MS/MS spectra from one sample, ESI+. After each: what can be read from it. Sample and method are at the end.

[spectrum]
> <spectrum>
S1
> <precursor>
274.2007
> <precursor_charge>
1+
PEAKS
(60.0815 25) "C3H10N+"
(69.0704 21) "C5H9+"
(70.0656 5) "C4H8N+"
(71.0497 15) "C4H7O+"
(80.9371 3)
(84.0812 9) "C5H10N+"
(97.0651 24) "C6H9O+"
(102.0914 6) "C5H12NO+"
(107.0492 6) "C7H7O+"
(115.0755 100) "C6H11O2+"
(122.9245 8)
(126.1280 28) "C8H16N+"
(129.1024 5)
(130.0860 4)
(157.8106 4)
(179.1064 16) "C11H15O2+"
(197.1167 7) "C11H17O3+"
(231.9874 6)
(274.2008 92) "precursor"
Call: Ion formula C14H28NO4+; adduct and structure open. Estimated probability 0.94. Retention 5.4 min. Energy setting: 30.

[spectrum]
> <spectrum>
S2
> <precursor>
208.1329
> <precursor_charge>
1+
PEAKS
(57.0705 9) "C4H9+"
(58.0658 11) "C3H8N+"
(60.0815 9) "C3H10N+"
(69.0704 2)
(70.0656 6) "C4H8N+"
(84.9601 33)
(91.0546 2)
(95.0858 4)
(102.9706 11)
(107.0856 2)
(120.0807 11) "C8H10N+"
(120.9805 3)
(121.1012 2)
(123.0804 4)
(125.9862 3)
(143.9967 20)
(145.1010 2)
(147.1166 3)
(149.0596 100) "C9H9O2+"
(150.0262 3)
(150.0634 3)
(151.0284 10)
(151.1114 3)
(162.0074 3)
(162.0914 8) "C10H12NO+"
(166.0856 6) "C9H12NO2+"
(181.0969 9)
(184.9697 14)
(189.1270 2)
(190.0858 6)
(208.1329 86) "precursor"
Call: Ion formula C12H18NO2+; adduct and structure open. Estimated probability 1.00. Retention 5.4 min. Energy setting: 30.

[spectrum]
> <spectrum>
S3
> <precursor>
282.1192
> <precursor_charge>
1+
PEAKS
(57.0706 10) "C4H9+"
(58.0739 4)
(136.0617 11) "C5H6N5+"
(137.0459 6) "C5H5N4O+"
(149.0232 10) "C8H5O3+"
(150.0266 14)
(150.0773 100) "C6H8N5+"
(151.0282 17)
(151.0620 3)
(151.0807 3)
(282.1195 7) "precursor"
Call: Ion formula C11H16N5O4+; adduct and structure open. Likely class: Purine nucleosides. Estimated probability 1.00. Retention 5.5 min. Energy setting: 30.

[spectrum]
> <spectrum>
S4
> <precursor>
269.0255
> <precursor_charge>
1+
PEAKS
(70.0657 4)
(74.0064 35) "C2H4NS+"
(117.9959 2)
(120.0115 51) "C3H6NO2S+"
(122.0271 6) "C3H8NO2S+"
(136.0617 54)
(137.0458 11) "C5H13S2+"
(148.0061 100) "C4H6NO3S+"
(150.0212 2)
(151.9831 8) "C3H6NO2S2+"
(153.9992 2)
(161.9675 5) "C4H4NO2S2+"
(177.9990 18) "C5H8NO2S2+"
(179.9782 8) "C4H6NO3S2+"
(223.0199 13) "C6H11N2O3S2+"
Call: C7H13N2O5S2+; most likely C7H12N2O5S2 as [M+H]+. No structure assigned. Likely class: Carboxylic acids and derivatives. Estimated probability 0.98. Retention 5.5 min. Energy setting: 30.
Structure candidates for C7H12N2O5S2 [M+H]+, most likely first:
  0.16 NC(CSSCC(NC=O)C(=O)O)C(=O)O (in silico)
  0.84 none of these

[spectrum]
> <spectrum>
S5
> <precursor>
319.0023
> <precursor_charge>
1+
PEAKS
(70.0658 4)
(76.0237 2)
(84.0814 2)
(114.0553 12) "C5H8NO2+"
(120.0805 5) "C8H10N+"
(138.0162 13) "C4H5NNaO3+"
(144.0093 3)
(161.0921 11)
(169.9877 28) "C4H5NNaO3S+"
(172.0035 29) "C4H7NNaO3S+"
(175.9801 3)
(185.0918 3)
(185.8394 2)
(199.9803 3)
(203.9763 21) "C4H7NNaO3S2+"
(206.0477 4) "C7H12NO4S+"
(245.0017 12)
(245.9853 9)
(263.0124 26)
(291.0078 100) "C7H12N2NaO5S2+"
(292.0066 4)
(319.0028 47) "precursor"
Call: C8H12N2NaO6S2+; most likely C8H12N2O6S2 as [M+Na]+. No structure assigned. Likely class: Carboxylic acids and derivatives. Another ion of the same compound would help confirm this. Estimated probability 0.92. Retention 5.6 min. Energy setting: 30.

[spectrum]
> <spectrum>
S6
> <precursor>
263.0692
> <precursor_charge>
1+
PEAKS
(70.0659 7) "C4H8N+"
(72.0812 2)
(76.0220 3)
(80.0502 2)
(81.0705 2)
(83.8786 2)
(84.0813 3)
(85.0289 27) "C4H5O2+"
(86.0969 3)
(116.0538 2)
(129.1021 2)
(142.0321 100) "C6H8NOS+"
(143.0350 3)
(160.0425 20) "C6H10NO2S+"
(160.0604 4)
(162.0215 3)
(170.0267 23) "C7H8NO2S+"
(188.0380 2)
(199.0540 4)
(200.0374 4)
(223.0628 2)
(245.0604 3)
(263.0702 4) "precursor"
Call: Ion formula C9H15N2O5S+; adduct and structure open. Likely class: Carboxylic acids and derivatives. Estimated probability 0.99. Retention 5.6 min. Energy setting: 30.
Structure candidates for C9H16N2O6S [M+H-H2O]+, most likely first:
  0.16 O=C(O)CCC(O)NC(CS)C(=O)NCC(=O)O (in silico)
  0.84 none of these

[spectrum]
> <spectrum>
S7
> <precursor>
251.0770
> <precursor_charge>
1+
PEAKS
(69.0341 6) "C4H5O+"
(74.0064 9)
(104.1072 3)
(115.0391 3)
(122.0272 2)
(132.0114 3)
(136.0616 67)
(137.0457 100) "C5H5N4O+"
(138.0488 3)
(150.0217 2)
(152.0462 3)
(193.0858 5)
(251.0761 6) "precursor"
Call: C10H11N4O4+; most likely C10H10N4O4 as [M+H]+. No structure assigned. Estimated probability 0.90. Retention 5.6 min. Energy setting: 30.
Structure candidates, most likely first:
  0.10 O=c1[nH]cnc2c1ncn2C1OC(CO)=CC1O as [M+H]+
  0.05 O=c1[nH]cnc2c1ncn2C1C=C(O)C(CO)O1 as [M+H]+ (in silico)
  0.03 Inosine, O=c1nc[nH]c2c1ncn2C1OC(CO)C(O)C1O as [M+H-H2O]+
  0.82 none of these

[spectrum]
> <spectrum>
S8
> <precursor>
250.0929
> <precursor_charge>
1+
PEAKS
(136.0616 100) "C5H6N5+"
(137.0457 22) "C5H5N4O+"
(137.0658 3)
(231.0974 8)
(250.0930 11) "precursor"
Call: Ion formula C10H12N5O3+; adduct and structure open. Another ion of the same compound would help confirm this. Estimated probability 0.96. Retention 5.6 min. Energy setting: 30.

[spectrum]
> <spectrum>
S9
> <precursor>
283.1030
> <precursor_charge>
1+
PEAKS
(70.0658 2)
(150.0772 22) "C5H12NO4+"
(151.0284 3)
(151.0613 100) "C6H7N4O+"
Call: C11H15N4O5+; most likely C11H14N4O5 as [M+H]+. No structure assigned. Estimated probability 0.95. Retention 5.6 min. Energy setting: 30.
Structure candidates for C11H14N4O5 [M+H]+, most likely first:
  0.06 1-Methylinosine, Cn1cnc2c(ncn2C2OC(CO)C(O)C2O)c1=O
  0.05 6-O-methylinosine, COc1ncnc2c1ncn2C1OC(CO)C(O)C1O
  0.89 none of these

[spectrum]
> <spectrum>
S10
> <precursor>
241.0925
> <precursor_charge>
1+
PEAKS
(50.9214 4)
(57.0343 6) "C3H5O+"
(67.9404 5)
(69.0706 4) "C5H9+"
(70.0659 34) "C4H8N+"
(83.0857 7) "C6H11+"
(84.0448 20) "C4H6NO+"
(84.0815 5) "C5H10N+"
(86.0972 8)
(95.0858 6) "C7H11+"
(97.0288 10) "C5H5O2+"
(110.0351 11) "C4H4N3O+"
(112.0874 5) "C5H10N3+"
(115.0392 5) "C5H7O3+"
(127.0614 19) "C4H7N4O+"
(128.0454 100) "C4H6N3O2+"
(156.8751 5)
(174.0216 6)
(218.0105 6)
(224.0675 9) "C9H10N3O4+"
Call: Ion formula C9H13N4O4+; adduct and structure open. Likely class: Purine nucleosides. Estimated probability 0.98. Retention 5.6 min. Energy setting: 30.
Structure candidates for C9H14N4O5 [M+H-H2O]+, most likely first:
  0.30 Acadesine, NC(=O)c1ncn(C2OC(CO)C(O)C2O)c1N
  0.70 none of these

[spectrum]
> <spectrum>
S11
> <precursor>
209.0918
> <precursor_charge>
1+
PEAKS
(60.0815 16)
(67.0550 3)
(69.0705 3)
(70.0657 7)
(74.0242 16) "C2H4NO2+"
(84.0811 4)
(84.9601 18)
(88.0397 4) "C3H6NO2+"
(94.0655 100) "C6H8N+"
(95.0690 3)
(99.0080 4) "C4H3O3+"
(102.9707 7)
(107.0858 13)
(118.0651 8) "C8H8N+"
(120.0446 19) "C7H6NO+"
(120.0808 9)
(121.0643 3)
(135.0807 3)
(136.0756 54) "C8H10NO+"
(143.9966 11)
(146.0599 56) "C9H8NO+"
(149.0594 17)
(150.0546 34) "C8H8NO2+"
(151.0754 9)
(162.0912 3)
(163.0863 14) "C9H11N2O+"
(163.1113 4)
(164.0704 18) "C9H10NO2+"
(164.1071 3)
(174.0549 33) "C10H8NO2+"
(181.0968 12)
(191.0826 4)
(191.1425 3)
(192.0652 62) "C10H10NO3+"
(192.1011 3)
(209.0916 19) "precursor"
Call: Level 3: C10H12N2O3 | [M+H]+ | Kynurenine or isomer | Nc1ccccc1C(=O)CC(N)C(=O)O. Belongs to Organic oxygen compounds / Organooxygen compounds. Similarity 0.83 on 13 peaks. Retention 5.7 min. Energy setting: 30.

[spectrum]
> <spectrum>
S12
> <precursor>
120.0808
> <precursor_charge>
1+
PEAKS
(56.0503 1) "C3H6N+"
(73.0846 1)
(74.0606 2)
(91.0546 2) "C7H7+"
(93.0702 6) "C7H9+"
(102.0552 1)
(102.0916 2)
(103.0545 18) "C8H7+"
(104.0577 1)
(120.0808 100) "precursor"
Call: Ion formula C8H10N+; adduct and structure open. Estimated probability 1.00. Retention 5.7 min. Energy setting: 30.

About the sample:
Organism or sample type: Mus musculus
Acquired on: Thermo Q Exactive Orbitrap
Study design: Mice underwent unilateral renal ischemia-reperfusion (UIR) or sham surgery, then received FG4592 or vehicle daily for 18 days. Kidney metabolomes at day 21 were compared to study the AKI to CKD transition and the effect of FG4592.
This injection: strain: C57BL/6; method: positive mode; time: day 21 after surgery; treatment: unilateral ischemia-reperfusion (UIR); material: kidney
Study: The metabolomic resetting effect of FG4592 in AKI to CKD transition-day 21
